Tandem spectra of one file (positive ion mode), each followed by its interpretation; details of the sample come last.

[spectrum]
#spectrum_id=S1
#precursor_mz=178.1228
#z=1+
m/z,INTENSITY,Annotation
178.1225,1000,C11H16NO+ precursor
119.0491,479,C8H7O+ (C3H9N lost)
72.0811,281,C4H10N+
58.0657,179,C3H8N+
77.9624,161,
91.0543,136,C7H7+ (C4H9NO lost)
77.9583,91,
154.9368,82,
172.0342,63,
69.9315,54,
ID: C11H16NO+; most likely C11H15NO as [M+H]+. No structure assigned. Confidence 0.95. It comes off at 15 s.
Candidates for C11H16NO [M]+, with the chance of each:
trimethyl(phenacyl)azanium, C[N+](C)(C)CC(=O)c1ccccc1 (0.11)
not listed (0.89)

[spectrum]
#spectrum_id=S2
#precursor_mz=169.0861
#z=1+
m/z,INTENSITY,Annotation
109.0651,1000,C7H9O+ (C2H4O2 lost)
123.0807,638,C8H11O+ (CH2O2 lost)
141.0548,583,C7H9O3+ (C2H4 lost)
81.0702,483,C6H9+ (C3H4O3 lost)
111.0443,419,C6H7O2+ (C3H6O lost)
95.0858,302,C7H11+ (C2H2O3 lost)
109.0286,239,C6H5O2+ (C3H8O lost)
169.0862,144,C9H13O3+ precursor
77.9640,141,
151.0757,133,C9H11O2+ (H2O lost)
ID: C9H13O3+; most likely C9H12O3 as [M+H]+. No structure assigned. Confidence 0.79. It comes off at 33 s.
Candidates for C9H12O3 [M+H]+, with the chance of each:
3-methyl-2-(3-oxobutyl)-2H-furan-5-one, CC(=O)CCC1OC(=O)C=C1C (0.24)
CC(=O)CCC1=C(C)COC1=O (in silico) (0.08)
3,5-dimethyl-5-(2-oxopropyl)furan-2-one, CC(=O)CC1(C)C=C(C)C(=O)O1 (0.05)
2-(3-oxobutyl)cyclopentane-1,3-dione, CC(=O)CCC1C(=O)CCC1=O (0.03)
not listed (0.60)

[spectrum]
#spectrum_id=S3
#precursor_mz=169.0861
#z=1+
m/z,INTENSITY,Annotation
109.0649,1000,C7H9O+ (C2H4O2 lost)
141.0550,584,C7H9O3+ (C2H4 lost)
123.0807,567,C8H11O+ (CH2O2 lost)
81.0700,537,C6H9+ (C3H4O3 lost)
111.0441,413,C6H7O2+ (C3H6O lost)
109.0287,248,C6H5O2+ (C3H8O lost)
95.0856,233,C7H11+ (C2H2O3 lost)
77.9316,164,
169.0860,158,C9H13O3+ precursor
79.0545,142,C6H7+ (C3H6O3 lost)
ID: C9H13O3+; most likely C9H12O3 as [M+H]+. No structure assigned. Confidence 0.78. It comes off at 109 s.
Candidates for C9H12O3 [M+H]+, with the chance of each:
3-methyl-2-(3-oxobutyl)-2H-furan-5-one, CC(=O)CCC1OC(=O)C=C1C (0.24)
CC(=O)CCC1=C(C)COC1=O (in silico) (0.08)
3,5-dimethyl-5-(2-oxopropyl)furan-2-one, CC(=O)CC1(C)C=C(C)C(=O)O1 (0.05)
2-(3-oxobutyl)cyclopentane-1,3-dione, CC(=O)CCC1C(=O)CCC1=O (0.03)
not listed (0.60)

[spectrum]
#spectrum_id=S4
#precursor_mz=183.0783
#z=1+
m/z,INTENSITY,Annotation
98.9843,1000,H4O4P+ (C6H12 lost)
127.0157,400,C2H8O4P+ (C4H8 lost)
155.0470,127,C4H12O4P+ (C2H4 lost)
ID: C6H15O4P, seen as [M+H]+; assigned to Triethyl phosphate, CCOP(=O)(OCC)OCC. Likely class: Organic phosphoric acids and derivatives. Confidence 0.98. It comes off at 177 s.
Candidates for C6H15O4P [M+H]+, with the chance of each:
Triethyl phosphate, CCOP(=O)(OCC)OCC (0.98)
not listed (0.02)

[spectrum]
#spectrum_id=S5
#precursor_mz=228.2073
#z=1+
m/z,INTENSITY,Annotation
72.0811,1000,C4H10N+
156.1383,541,C9H18NO+ (C3H8N2 lost)
183.1496,437,C10H19N2O+ (C2H7N lost)
76.0027,46,
56.9093,46,
223.9335,43,
ID: The ion is C12H26N3O+. Confidence 0.92. It comes off at 183 s.

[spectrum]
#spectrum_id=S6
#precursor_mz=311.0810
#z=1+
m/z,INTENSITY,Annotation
311.0812,1000,C12H15N4O4S+ precursor
156.0770,810,C6H10N3O2+
156.0116,647,C6H6NO2S+
108.0445,354,C6H6NO+
245.1036,170,C12H13N4O2+ (H2O2S lost)
92.0496,156,C6H6N+
218.0233,108,C6H8N3O4S+ (C6H7N lost)
155.0691,50,
236.0339,31,
154.0612,30,C6H8N3O2+
ID: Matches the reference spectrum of Sulfadimethoxine. Formula C12H14N4O4S, ion [M+H]+, structure COc1cc(NS(=O)(=O)c2ccc(N)cc2)nc(OC)n1. Could also be Sulfadoxine (COc1ncnc(NS(=O)(=O)c2ccc(N)cc2)c1OC). It comes off at 198 s.

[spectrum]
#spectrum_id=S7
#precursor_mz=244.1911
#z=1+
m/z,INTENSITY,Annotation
226.1802,1000,C13H24NO2+ (H2O lost)
180.1744,339,C12H22N+ (CH2O2 + H2O lost)
163.1488,188,C12H19+ (CH7NO3 lost)
208.1705,168,C13H22NO+ (2 H2O lost)
83.0860,144,C6H11+
77.8858,121,
107.0861,113,C8H11+
181.1594,97,C12H21O+ (CH5NO2 lost)
81.0703,92,C6H9+
97.1015,88,C7H13+
ID: C13H26NO3+; most likely C13H25NO3 as [M+H]+. No structure assigned. Likely class: Fatty Acyls. Confidence 0.97. It comes off at 227 s.
Candidates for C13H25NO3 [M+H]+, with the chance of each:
13-amino-13-oxotridecanoic acid, NC(=O)CCCCCCCCCCCC(=O)O (in silico) (0.21)
not listed (0.79)

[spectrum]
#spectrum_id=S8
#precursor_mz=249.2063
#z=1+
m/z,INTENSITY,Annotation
59.0497,1000,C3H7O+
57.0704,120,C4H9+
77.8799,107,
77.8761,88,
58.9337,50,
ID: C13H29O4+; most likely C13H28O4 as [M+H]+. No structure assigned. Confidence 0.91. It comes off at 239 s.

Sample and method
MS platform: Q Exactive
Study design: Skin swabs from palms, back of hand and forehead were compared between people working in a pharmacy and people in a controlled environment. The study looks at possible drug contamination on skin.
Run type: blank
Dataset: Pharm vs Control Skin study
Accession: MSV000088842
